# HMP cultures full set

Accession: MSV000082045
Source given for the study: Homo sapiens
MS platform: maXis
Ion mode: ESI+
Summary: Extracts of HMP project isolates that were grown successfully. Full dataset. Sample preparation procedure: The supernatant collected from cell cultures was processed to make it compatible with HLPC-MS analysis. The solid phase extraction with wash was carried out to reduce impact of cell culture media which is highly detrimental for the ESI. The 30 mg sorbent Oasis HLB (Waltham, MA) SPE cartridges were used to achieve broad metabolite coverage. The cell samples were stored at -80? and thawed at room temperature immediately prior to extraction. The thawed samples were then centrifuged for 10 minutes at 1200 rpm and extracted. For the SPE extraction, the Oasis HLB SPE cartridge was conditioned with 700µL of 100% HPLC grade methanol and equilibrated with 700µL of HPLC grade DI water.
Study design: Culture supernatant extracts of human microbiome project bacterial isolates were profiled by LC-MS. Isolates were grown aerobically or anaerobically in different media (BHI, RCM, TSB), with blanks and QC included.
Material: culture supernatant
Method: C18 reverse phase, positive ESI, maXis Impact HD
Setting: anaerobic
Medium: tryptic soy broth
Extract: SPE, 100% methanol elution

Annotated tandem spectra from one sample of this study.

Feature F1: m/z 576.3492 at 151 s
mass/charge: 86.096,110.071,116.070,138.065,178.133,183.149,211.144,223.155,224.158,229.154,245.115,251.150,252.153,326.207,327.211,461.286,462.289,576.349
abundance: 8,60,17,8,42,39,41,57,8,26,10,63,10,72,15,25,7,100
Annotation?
Likely formula C28H45N7O6 ([M+H]+, ion C28H46N7O6+).
Structure candidates for C28H45N7O6 [M+H]+, most likely first: CC(C)CC(NC(=O)C1CCCN1C(=O)C(CC(C)C)NC(=O)C(N)Cc1cnc[nH]1)C(=O)N1CCCC1C(=O)O (13%); CCC(C)C(NC(=O)C1CCCN1C(=O)C(NC(=O)C(N)Cc1cnc[nH]1)C(C)CC)C(=O)N1CCCC1C(=O)O (in silico) (4%); CCC(C)C(NC(=O)C(N)Cc1cnc[nH]1)C(=O)N1CCCC1C(=O)NC(CC(C)C)C(=O)N1CCCC1C(=O)O (in silico) (3%); not listed (80%)
Peaks: 86.096: C5H12N+; 110.071: C5H8N3+; 116.070: C5H10NO2+; 138.065: C6H8N3O+; 178.133: C10H16N3+; 183.149: C10H19N2O+; 211.144: C11H19N2O2+; 223.155: C11H19N4O+; 229.154: C11H21N2O3+; 576.349: C28H46N7O6+ precursor

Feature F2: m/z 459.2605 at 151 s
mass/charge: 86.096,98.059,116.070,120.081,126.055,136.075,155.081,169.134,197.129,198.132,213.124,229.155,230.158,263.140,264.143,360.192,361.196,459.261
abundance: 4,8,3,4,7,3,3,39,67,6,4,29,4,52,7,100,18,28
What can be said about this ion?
Likely formula C24H34N4O5 ([M+H]+, ion C24H35N4O5+). Likely class: Polypeptides.
Structure candidates for C24H34N4O5 [M+H]+, most likely first: CC(C)C(N)C(=O)N1CCCC1C(=O)N1CCCC1C(=O)NC(Cc1ccccc1)C(=O)O (in silico) (23%); not listed (77%)
Peaks: 86.096: C5H12N+; 98.059: C5H8NO+; 126.055: C6H8NO2+; 169.134: C9H17N2O+; 197.129: C10H17N2O2+; 229.155: C11H21N2O3+; 263.140: C14H19N2O3+; 360.192: C19H26N3O4+ (C5H9NO lost); 459.261: C24H35N4O5+ precursor

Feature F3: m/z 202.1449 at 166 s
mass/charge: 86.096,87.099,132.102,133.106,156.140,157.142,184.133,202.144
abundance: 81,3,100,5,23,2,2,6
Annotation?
Likely formula C10H19NO3 ([M+H]+, ion C10H20NO3+).
Peaks: 86.096: C5H12N+; 132.102: C6H14NO2+ (C4H6O lost); 202.144: C10H20NO3+ precursor

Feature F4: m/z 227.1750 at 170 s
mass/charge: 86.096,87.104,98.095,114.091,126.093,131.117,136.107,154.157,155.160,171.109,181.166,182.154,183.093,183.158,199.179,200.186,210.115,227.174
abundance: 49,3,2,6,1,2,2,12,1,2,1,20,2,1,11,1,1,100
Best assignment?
Likely formula C12H22N2O2 ([M+H]+, ion C12H23N2O2+).
Structure candidates for C12H22N2O2 [M+H]+, most likely first: Cyclo(L-leucyl-leucyl), CC(C)CC1NC(=O)C(CC(C)C)NC1=O (51%); Cyclo-(Leu-Ile), CCC(C)C1N=C(O)C(CC(C)C)N=C1O (4%); not listed (45%)
Peaks: 86.096: C5H12N+; 114.091: C6H12NO+; 182.154: C11H20NO+ (CH3NO lost); 199.179: C11H23N2O+ (CO lost); 227.174: C12H23N2O2+ precursor

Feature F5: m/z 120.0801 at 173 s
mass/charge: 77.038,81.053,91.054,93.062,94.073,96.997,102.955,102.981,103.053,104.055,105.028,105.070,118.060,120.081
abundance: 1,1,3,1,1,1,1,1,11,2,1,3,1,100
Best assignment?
Composition C8H10N+; not identified further.
Peaks: 77.038: C6H5+ (C2H5N lost); 91.054: C7H7+ (CH3N lost); 103.053: C8H7+ (NH3 lost); 120.081: C8H10N+ precursor

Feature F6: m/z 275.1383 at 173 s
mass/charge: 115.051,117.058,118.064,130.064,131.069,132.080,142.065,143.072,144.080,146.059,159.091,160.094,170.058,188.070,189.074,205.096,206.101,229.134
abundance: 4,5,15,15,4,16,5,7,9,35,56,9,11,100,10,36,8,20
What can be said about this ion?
Likely formula C15H18N2O3 ([M+H]+, ion C15H19N2O3+).
Structure candidates for C15H18N2O3 [M+H]+, most likely first: 3-(1H-indol-3-yl)-2-(2-methylpropanamido)propanoic acid, CC(C)C(=O)NC(Cc1c[nH]c2ccccc12)C(=O)O (7%); C4:0 N-Acyl Tryptophan, CCCC(=O)NC(Cc1c[nH]c2ccccc12)C(=O)O (in silico) (5%); not listed (88%)
Peaks: 118.064: C8H8N+; 130.064: C9H8N+; 132.080: C9H10N+; 142.065: C10H8N+; 144.080: C10H10N+; 146.059: C9H8NO+; 159.091: C10H11N2+; 188.070: C11H10NO2+ (C4H9NO lost); 205.096: C11H13N2O2+ (C4H6O lost); 229.134: C14H17N2O+ (CH2O2 lost)

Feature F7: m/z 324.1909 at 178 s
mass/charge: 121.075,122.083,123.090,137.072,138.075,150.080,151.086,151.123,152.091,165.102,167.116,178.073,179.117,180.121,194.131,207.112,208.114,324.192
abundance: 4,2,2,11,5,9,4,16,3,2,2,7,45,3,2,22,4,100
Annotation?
Likely formula C16H25N3O4 ([M+H]+, ion C16H26N3O4+).
Peaks: 121.075: C7H9N2+; 137.072: C7H9N2O+; 151.086: C8H11N2O+; 151.123: C9H15N2+; 152.091: C5H14NO4+; 165.102: C9H13N2O+; 167.116: C9H15N2O+; 178.073: C9H10N2O2+•; 179.117: C10H15N2O+; 207.112: C11H15N2O2+; 324.192: C16H26N3O4+ precursor

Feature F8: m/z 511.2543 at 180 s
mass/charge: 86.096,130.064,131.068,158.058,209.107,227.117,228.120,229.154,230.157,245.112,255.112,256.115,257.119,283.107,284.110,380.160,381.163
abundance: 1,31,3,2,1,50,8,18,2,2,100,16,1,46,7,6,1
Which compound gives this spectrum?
Likely formula C27H34N4O6 ([M+H]+, ion C27H35N4O6+).
Peaks: 130.064: C9H8N+; 227.117: C14H15N2O+; 229.154: C11H21N2O3+; 255.112: C15H15N2O2+; 283.107: C16H15N2O3+

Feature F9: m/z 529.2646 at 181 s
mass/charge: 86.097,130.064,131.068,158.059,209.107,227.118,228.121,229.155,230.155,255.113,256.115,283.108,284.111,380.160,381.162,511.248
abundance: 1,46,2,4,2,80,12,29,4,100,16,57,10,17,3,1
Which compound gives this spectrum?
Composition C27H37N4O7+; not identified further. This ion alone may not settle the call.
Peaks: 130.064: C9H8N+; 227.118: C14H15N2O+; 229.155: C11H21N2O3+; 255.113: C15H15N2O2+; 283.108: C16H15N2O3+

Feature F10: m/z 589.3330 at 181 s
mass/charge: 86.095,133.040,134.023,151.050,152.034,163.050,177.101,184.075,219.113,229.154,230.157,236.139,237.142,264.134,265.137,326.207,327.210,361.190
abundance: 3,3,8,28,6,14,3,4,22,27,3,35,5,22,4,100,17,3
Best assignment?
Likely formula C29H44N6O7 ([M+H]+, ion C29H45N6O7+).
Peaks: 134.023: C7H4NO2+; 151.050: C7H7N2O2+; 152.034: C7H6NO3+; 163.050: C8H7N2O2+; 219.113: C12H15N2O2+; 229.154: C11H21N2O3+; 236.139: C12H18N3O2+; 264.134: C13H18N3O3+; 326.207: C16H28N3O4+

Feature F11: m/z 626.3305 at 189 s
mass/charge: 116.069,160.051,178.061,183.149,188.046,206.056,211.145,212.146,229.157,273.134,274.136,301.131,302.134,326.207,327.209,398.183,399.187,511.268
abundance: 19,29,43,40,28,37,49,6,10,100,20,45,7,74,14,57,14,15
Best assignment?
Likely formula C31H43N7O7 ([M+H]+, ion C31H44N7O7+).
Peaks: 160.051: C8H6N3O+; 178.061: C8H8N3O2+; 183.149: C10H19N2O+; 188.046: C9H6N3O2+; 206.056: C9H8N3O3+; 211.145: C11H19N2O2+; 398.183: C20H24N5O4+

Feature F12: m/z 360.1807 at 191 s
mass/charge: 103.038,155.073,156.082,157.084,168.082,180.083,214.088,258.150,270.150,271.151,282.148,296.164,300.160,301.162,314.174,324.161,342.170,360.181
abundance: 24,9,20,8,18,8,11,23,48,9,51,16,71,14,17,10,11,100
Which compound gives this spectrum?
Likely formula C20H25NO5 ([M+H]+, ion C20H26NO5+).
Peaks: 103.038: C4H7O3+; 155.073: C11H9N+•; 258.150: C16H20NO2+; 270.150: C17H20NO2+ (C3H6O3 lost); 282.148: C18H20NO2+ (C2H6O3 lost); 296.164: C19H22NO2+ (CH2O2 + H2O lost); 300.160: C18H22NO3+ (C2H4O2 lost); 314.174: C19H24NO3+ (CH2O2 lost); 342.170: C20H24NO4+ (H2O lost); 360.181: C20H26NO5+ precursor
